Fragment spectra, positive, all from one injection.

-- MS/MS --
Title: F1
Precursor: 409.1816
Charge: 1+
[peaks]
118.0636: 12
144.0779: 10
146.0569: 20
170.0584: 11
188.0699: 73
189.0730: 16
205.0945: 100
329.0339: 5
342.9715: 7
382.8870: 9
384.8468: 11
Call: Main product ions: 205.0945 C6H13N4O4+, 188.0699 C11H10NO2+, 146.0569 C4H8N3O3+, 144.0779 C5H10N3O2+, 118.0636 C8H8N+. The ion is C22H25N4O4+. Confidence 0.99. Retention time: 1.4 min.

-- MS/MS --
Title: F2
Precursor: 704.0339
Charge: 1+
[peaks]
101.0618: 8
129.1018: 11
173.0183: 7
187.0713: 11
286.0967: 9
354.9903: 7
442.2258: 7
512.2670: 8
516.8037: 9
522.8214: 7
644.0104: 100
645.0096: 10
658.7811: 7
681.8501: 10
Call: Formula only (level 4): C18H20F3N3O21S, [M+H]+. Retention time: 2.4 min.

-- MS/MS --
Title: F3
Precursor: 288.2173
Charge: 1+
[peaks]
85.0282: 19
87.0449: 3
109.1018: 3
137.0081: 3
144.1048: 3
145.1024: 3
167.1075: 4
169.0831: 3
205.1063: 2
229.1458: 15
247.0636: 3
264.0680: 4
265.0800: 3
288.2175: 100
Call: The ion is C15H30NO4+. Confidence 0.97. Retention time: 3.1 min.

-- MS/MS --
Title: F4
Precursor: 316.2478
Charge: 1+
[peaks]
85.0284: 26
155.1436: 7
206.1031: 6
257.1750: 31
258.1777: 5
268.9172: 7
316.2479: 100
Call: The ion is C17H34NO4+. Class: Fatty Acyls. Confidence 1.00. Retention time: 3.5 min.

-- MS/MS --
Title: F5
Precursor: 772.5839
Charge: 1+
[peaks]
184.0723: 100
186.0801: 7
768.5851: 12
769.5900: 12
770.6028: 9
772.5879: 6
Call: Best ion formula, uncertain: C43H83NO8P+. Confidence 0.75. Retention time: 5.0 min.

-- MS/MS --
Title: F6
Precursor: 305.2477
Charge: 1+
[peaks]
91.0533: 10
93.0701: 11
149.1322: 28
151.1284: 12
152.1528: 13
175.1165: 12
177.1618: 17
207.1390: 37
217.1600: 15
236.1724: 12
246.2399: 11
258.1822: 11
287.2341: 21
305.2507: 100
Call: Fragments: 287.2341 C20H31O+, 207.1390 C13H19O2+, 149.1322 C11H17+. The ion is C20H33O2+. Confidence 1.00. Retention time: 5.2 min.

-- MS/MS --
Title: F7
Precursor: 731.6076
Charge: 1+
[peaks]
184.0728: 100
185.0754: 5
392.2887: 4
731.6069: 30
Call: Fragments are those of a sphingomyelin. Mass fits SM 36:1;O2, C41H83N2O6P, as [M+H]+. Retention time: 5.3 min.

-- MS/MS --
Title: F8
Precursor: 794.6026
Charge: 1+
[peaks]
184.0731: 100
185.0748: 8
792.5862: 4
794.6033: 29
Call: Level 3: PC O-38:5 | C46H84NO7P | [M+H]+. Only the total of carbons and double bonds is known. Retention time: 5.4 min.

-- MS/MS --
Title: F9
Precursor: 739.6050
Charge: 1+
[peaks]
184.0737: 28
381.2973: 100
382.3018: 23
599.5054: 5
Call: The ion is C42H84NaO8+. Confidence 0.96. Retention time: 5.6 min.

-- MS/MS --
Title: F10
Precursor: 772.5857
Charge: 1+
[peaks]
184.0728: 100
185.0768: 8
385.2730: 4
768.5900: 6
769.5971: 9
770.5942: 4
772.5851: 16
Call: The ion is C43H83NO8P+. Class: Glycerophospholipids. Confidence 1.00. Retention time: 5.6 min.

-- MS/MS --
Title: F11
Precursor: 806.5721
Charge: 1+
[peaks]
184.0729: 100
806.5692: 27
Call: Ion C46H81NO8P+, likely [M+H]+ of C46H80NO8P; structure open. Class: Glycerophospholipids. Confidence 0.94. Retention time: 5.6 min.

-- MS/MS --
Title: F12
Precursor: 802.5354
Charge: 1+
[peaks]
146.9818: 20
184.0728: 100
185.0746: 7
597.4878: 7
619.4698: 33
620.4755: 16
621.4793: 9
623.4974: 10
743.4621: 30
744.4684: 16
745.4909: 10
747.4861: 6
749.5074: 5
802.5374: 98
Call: The ion is C44H78NNaO8P+. Confidence 0.94. Retention time: 5.8 min.

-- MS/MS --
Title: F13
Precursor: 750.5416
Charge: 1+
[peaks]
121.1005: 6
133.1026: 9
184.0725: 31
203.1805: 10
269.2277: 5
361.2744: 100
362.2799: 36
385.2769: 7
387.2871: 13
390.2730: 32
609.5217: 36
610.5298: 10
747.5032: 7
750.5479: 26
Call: Fragment formulas: 390.2730 C20H41NO4P+, 361.2744 C23H37O3+. The ion is C43H77NO7P+. Confidence 1.00. Retention time: 5.8 min.

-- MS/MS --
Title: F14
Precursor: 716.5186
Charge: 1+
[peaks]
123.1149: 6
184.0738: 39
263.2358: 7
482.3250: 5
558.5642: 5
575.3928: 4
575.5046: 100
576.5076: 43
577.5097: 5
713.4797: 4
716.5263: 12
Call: Assigned ions: 575.5046 C37H67O4+, 263.2358 C18H31O+. The ion is C39H75NO8P+. Confidence 0.98. Retention time: 5.9 min.

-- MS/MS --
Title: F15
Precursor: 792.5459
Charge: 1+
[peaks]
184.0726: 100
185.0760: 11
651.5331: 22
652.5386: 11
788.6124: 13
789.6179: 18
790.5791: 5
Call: The ion is C45H79NO8P+. Confidence 0.97. Retention time: 6.1 min.

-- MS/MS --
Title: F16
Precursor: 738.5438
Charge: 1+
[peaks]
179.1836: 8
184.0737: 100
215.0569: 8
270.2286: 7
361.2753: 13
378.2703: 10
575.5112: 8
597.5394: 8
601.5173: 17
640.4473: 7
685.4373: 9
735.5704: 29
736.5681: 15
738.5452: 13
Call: Lipid: PC O-34:5 (C42H76NO7P, [M+H]+). Sum composition; the individual chains are not resolved. Retention time: 6.3 min.

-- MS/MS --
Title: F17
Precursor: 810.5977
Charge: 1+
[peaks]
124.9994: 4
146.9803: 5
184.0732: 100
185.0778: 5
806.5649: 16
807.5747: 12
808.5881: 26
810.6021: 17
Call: Ion C46H85NO8P+, likely [M+H]+ of C46H84NO8P; structure open. Class: Glycerophospholipids. Confidence 0.92. Retention time: 7.4 min.

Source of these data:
Organism: Homo sapiens
MS platform: maXis
Study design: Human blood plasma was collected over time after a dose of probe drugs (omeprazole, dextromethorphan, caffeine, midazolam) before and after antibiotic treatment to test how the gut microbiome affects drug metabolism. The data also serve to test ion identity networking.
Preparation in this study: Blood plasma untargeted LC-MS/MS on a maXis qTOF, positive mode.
Sample metadata: treatment: probe drugs (omeprazole, dextromethorphan, caffeine, midazolam); clinical group: after antibiotics; material: blood plasma; time: 060 min after dosing; method: LC-MS/MS positive mode maXis
Study: INN - Drug Metabolism Blood
Tags: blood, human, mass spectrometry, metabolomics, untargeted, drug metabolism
